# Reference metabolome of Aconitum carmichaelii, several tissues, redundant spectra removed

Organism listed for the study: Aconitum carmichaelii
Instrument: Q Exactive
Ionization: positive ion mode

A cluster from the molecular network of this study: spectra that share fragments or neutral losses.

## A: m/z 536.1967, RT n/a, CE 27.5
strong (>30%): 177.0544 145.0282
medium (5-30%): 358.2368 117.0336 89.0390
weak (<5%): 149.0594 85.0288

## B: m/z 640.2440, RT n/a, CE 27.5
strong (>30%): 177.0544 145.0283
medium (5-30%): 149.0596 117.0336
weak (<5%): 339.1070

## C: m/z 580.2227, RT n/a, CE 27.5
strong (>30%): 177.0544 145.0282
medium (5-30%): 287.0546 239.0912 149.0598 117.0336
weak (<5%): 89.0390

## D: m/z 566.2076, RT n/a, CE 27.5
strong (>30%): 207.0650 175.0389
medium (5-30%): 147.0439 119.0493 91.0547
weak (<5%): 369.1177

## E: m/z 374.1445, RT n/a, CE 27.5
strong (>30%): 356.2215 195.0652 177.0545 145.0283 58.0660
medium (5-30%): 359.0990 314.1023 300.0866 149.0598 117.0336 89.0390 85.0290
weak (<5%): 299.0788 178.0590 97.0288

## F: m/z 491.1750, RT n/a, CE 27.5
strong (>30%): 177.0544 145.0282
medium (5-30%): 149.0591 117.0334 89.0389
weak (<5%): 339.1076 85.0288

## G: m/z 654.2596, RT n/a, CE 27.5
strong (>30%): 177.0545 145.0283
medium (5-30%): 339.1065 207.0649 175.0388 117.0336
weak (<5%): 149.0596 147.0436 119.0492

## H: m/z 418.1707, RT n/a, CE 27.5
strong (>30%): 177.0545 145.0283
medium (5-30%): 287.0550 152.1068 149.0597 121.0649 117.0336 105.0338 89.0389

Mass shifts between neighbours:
A to B: +104.0473, +C4H8O3
A to C: +44.0260, +C2H4O
A to D: +30.0109, +CH2O
E to A: +162.0522, +C6H10O5
F to B: +149.0690, +C5H11NO4
B to G: +14.0156, +CH2
H to B: +222.0733, +C8H14O7

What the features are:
A: Arillatose B, C22H30O14, [M+NH4]+, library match (level 2). SMILES COc1cc(C=CC(=O)OCC2OC(OC3(CO)OC(CO)C(O)C3O)C(O)C(O)C2O)ccc1O A positional isomer or stereoisomer could give the same spectrum.
B: Ion C26H42NO17+, likely [M+NH4]+ of C26H38O17; structure open. Likely class: Fatty Acyls.
C: Ion C24H38NO15+, likely [M+NH4]+ of C24H34O15; structure open.
D: Ion C23H36NO15+, likely [M+NH4]+ of C23H32O15; structure open.
E: Ion formula C16H24NO9+; adduct and structure open.
F: Ion C21H31O13+, likely [M+H]+ of C21H30O13; structure open.
G: Ion C27H44NO17+, likely [M+NH4]+ of C27H40O17; structure open.
H: Ion C18H28NO10+, likely [M+NH4]+ of C18H24O10; structure open.
